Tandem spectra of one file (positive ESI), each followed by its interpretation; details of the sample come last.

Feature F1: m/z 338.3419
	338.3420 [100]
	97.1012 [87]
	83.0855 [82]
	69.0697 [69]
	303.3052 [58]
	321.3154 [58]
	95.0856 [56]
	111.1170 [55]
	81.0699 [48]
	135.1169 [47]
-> Lipid FA 22:1 amide (C22H43NO, [M+H]+), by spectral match. Class: fatty acid amide. Retention time: 21.8 min.
Fragment ions: 69.0697 = C5H9+ | 81.0699 = C6H9+ | 83.0855 = C6H11+ | 95.0856 = C7H11+ | 97.1012 = C7H13+ | 111.1170 = C8H15+ | 135.1169 = C10H15+ | 303.3052 = C22H39+ (H2O + NH3 lost) | 321.3154 = C22H41O+ (NH3 lost) | 338.3420 = precursor

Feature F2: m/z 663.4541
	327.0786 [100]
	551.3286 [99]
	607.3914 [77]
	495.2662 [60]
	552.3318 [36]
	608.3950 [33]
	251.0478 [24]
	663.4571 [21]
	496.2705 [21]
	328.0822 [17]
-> [M+H]+ of C42H63O4P. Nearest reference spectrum Tris(2,4-di-tert-butylphenyl)phosphate, CC(C)(C)c1ccc(OP(=O)(Oc2ccc(C(C)(C)C)cc2C(C)(C)C)Oc2ccc(C(C)(C)C)cc2C(C)(C)C)c(C(C)(C)C)c1; the fit is partial, so an isomer is as likely. (Organic acids and derivatives > Organic phosphoric acids and derivatives). Retention time: 24.3 min.
Fragment ions: 327.0786 = C18H16O4P+ | 495.2662 = C30H40O4P+ | 551.3286 = C34H48O4P+ | 607.3914 = C38H56O4P+ (C4H8 lost) | 663.4571 = precursor

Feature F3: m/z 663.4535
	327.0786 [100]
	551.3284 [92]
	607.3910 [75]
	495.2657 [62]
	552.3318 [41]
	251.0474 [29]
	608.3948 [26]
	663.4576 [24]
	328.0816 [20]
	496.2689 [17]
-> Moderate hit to Tris(2,4-di-tert-butylphenyl)phosphate, CC(C)(C)c1ccc(OP(=O)(Oc2ccc(C(C)(C)C)cc2C(C)(C)C)Oc2ccc(C(C)(C)C)cc2C(C)(C)C)c(C(C)(C)C)c1; C42H63O4P as [M+H]+. The formula is firmer than the structure. Belongs to Organic acids and derivatives / Organic phosphoric acids and derivatives. Retention time: 24.3 min.
Fragment ions: 327.0786 = C18H16O4P+ | 495.2657 = C30H40O4P+ | 551.3284 = C34H48O4P+ | 607.3910 = C38H56O4P+ (C4H8 lost) | 663.4576 = precursor

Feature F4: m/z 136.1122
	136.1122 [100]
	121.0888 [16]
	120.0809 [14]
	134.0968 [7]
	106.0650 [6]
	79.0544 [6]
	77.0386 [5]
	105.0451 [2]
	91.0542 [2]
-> Composition C9H14N+; not identified further. Retention time: 27.4 min.
Fragment ions: 77.0386 = C6H5+ (C3H9N lost) | 79.0544 = C6H7+ (C3H7N lost) | 91.0542 = C7H7+ (C2H7N lost) | 106.0650 = C7H8N+ (C2H6 lost) | 120.0809 = C8H10N+ (CH4 lost) | 121.0888 = C8H11N+• | 136.1122 = precursor

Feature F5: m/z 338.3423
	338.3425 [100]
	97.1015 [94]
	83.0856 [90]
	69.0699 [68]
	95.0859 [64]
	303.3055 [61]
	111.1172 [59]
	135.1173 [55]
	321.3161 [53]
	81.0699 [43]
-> Composition C22H44NO+; not identified further. Class: Fatty Acyls. Retention time: 21.8 min.
Fragment ions: 69.0699 = C5H9+ | 81.0699 = C6H9+ | 83.0856 = C6H11+ | 95.0859 = C7H11+ | 97.1015 = C7H13+ | 111.1172 = C8H15+ | 135.1173 = C10H15+ | 303.3055 = C22H39+ (H2O + NH3 lost) | 321.3161 = C22H41O+ (NH3 lost) | 338.3425 = precursor

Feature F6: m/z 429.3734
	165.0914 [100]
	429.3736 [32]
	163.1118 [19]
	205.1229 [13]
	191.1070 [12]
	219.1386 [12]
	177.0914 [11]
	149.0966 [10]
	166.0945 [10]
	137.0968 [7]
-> Composition C29H49O2+; not identified further. Class: Prenol lipids. Retention time: 23.5 min.
Fragment ions: 137.0968 = C9H13O+ | 149.0966 = C10H13O+ | 163.1118 = C11H15O+ | 165.0914 = C10H13O2+ | 177.0914 = C11H13O2+ | 191.1070 = C12H15O2+ | 205.1229 = C13H17O2+ | 219.1386 = C14H19O2+ | 429.3736 = precursor
Candidates, with the chance of each: Cc1c(C)c2c(c(C)c1O)C=CC(C)(CCCC(C)CCCC(C)CCCC(C)C)O2 as [M+H]+ 0.12 | Tocopherylquinone, CC1=C(C)C(=O)C(CCC(C)(O)CCCC(C)CCCC(C)CCCC(C)C)=C(C)C1=O as [M+H-H2O]+ 0.09 | Cc1c(C)c2c(c(C)c1O)CCC(C)(CCCC(C)CCCC(C)CCCC(C)(C)O)O2 as [M+H-H2O]+ 0.04 | 13-hydroxy-alpha-tocopherol, Cc1c(C)c2c(c(C)c1O)CCC(C)(CCCC(C)CCCC(C)CCCC(C)CO)O2 as [M+H-H2O]+ 0.03 | not listed 0.72

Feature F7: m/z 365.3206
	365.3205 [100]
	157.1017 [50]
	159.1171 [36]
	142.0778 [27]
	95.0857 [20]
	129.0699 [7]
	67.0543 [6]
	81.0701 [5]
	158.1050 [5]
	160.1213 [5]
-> Ion formula probably C27H41+. Retention time: 23.7 min.
Fragment ions: 67.0543 = C5H7+ | 81.0701 = C6H9+ | 95.0857 = C7H11+ | 129.0699 = C10H9+ | 142.0778 = C11H10+• | 157.1017 = C12H13+ | 159.1171 = C12H15+ | 365.3205 = precursor

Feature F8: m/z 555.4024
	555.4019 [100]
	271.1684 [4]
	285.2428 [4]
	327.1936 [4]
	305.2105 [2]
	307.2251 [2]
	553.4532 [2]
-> No annotation. Retention time: 22.2 min.

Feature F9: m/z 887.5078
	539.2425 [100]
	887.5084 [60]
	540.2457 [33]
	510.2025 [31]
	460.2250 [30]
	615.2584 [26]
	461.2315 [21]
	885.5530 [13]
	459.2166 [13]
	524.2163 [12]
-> Unknown. Retention time: 25.1 min.

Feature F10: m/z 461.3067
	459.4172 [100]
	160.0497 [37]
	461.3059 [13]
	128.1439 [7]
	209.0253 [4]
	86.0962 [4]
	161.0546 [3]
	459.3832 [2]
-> Not annotated. Retention time: 22.2 min.

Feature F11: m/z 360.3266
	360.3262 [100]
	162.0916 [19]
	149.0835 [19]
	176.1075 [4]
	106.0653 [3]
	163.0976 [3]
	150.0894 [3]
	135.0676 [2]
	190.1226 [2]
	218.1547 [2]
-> Ion formula probably C24H42NO+. Retention time: 21.7 min.
Fragment ions: 106.0653 = C7H8N+ | 135.0676 = C8H9NO+• | 149.0835 = C9H11NO+• | 162.0916 = C10H12NO+ | 176.1075 = C11H14NO+ | 190.1226 = C12H16NO+ | 218.1547 = C14H20NO+ | 360.3262 = precursor

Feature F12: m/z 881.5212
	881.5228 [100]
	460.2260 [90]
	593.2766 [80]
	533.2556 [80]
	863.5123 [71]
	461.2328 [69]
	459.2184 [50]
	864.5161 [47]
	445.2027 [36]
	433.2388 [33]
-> No confident match or formula. Retention time: 23.0 min.

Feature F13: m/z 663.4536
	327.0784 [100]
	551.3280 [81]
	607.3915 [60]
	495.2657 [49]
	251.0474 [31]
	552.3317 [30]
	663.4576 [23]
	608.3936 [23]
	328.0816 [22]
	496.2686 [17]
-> Level 3: C42H63O4P | [M+H]+ | Tris(2,4-di-tert-butylphenyl)phosphate or isomer | CC(C)(C)c1ccc(OP(=O)(Oc2ccc(C(C)(C)C)cc2C(C)(C)C)Oc2ccc(C(C)(C)C)cc2C(C)(C)C)c(C(C)(C)C)c1. (Organic phosphoric acids and derivatives). Retention time: 24.3 min.
Fragment ions: 327.0784 = C18H16O4P+ | 495.2657 = C30H40O4P+ | 551.3280 = C34H48O4P+ | 607.3915 = C38H56O4P+ (C4H8 lost) | 663.4576 = precursor

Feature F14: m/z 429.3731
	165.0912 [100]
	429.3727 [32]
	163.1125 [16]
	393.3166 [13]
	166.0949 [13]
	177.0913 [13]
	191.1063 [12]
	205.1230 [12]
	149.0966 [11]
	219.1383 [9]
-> Composition C29H49O2+; not identified further. Class: Prenol lipids. Retention time: 22.4 min.
Fragment ions: 149.0966 = C10H13O+ | 163.1125 = C11H15O+ | 165.0912 = C10H13O2+ | 177.0913 = C11H13O2+ | 191.1063 = C12H15O2+ | 205.1230 = C13H17O2+ | 219.1383 = C14H19O2+ | 429.3727 = precursor
Candidates for C29H48O2 [M+H]+, with the chance of each: Cc1c(C)c2c(c(C)c1O)CCC(C)(C=CCC(C)CCCC(C)CCCC(C)C)O2 0.26 | not listed 0.74

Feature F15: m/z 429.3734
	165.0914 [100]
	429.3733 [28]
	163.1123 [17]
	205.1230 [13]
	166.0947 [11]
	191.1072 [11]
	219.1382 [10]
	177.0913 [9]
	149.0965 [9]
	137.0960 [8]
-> Composition C29H49O2+; not identified further. Class: Prenol lipids. Retention time: 23.5 min.
Fragment ions: 137.0960 = C9H13O+ | 149.0965 = C10H13O+ | 163.1123 = C11H15O+ | 165.0914 = C10H13O2+ | 177.0913 = C11H13O2+ | 191.1072 = C12H15O2+ | 205.1230 = C13H17O2+ | 219.1382 = C14H19O2+ | 429.3733 = precursor
Candidates for C29H48O2 [M+H]+, with the chance of each: Cc1c(C)c2c(c(C)c1O)CCC(C)(C=CCC(C)CCCC(C)CCCC(C)C)O2 0.26 | not listed 0.74

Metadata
Source: Pseudo-nitzschia multistriata
Acquired on: Bruker Daltonics maXis series
Study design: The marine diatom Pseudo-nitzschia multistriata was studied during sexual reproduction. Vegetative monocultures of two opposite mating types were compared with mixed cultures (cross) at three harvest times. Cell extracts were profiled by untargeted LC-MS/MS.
Material: cell pellet endo-metabolites
Medium: artificial sea water
Data set: MetaboLights MTBLS1714 - GNPS A metabolomics exploration of the sexual phase in the marine diatom Pseudo-nitzschia multistriata
Keywords: GNPS Metabolomics MetaboLights
MassIVE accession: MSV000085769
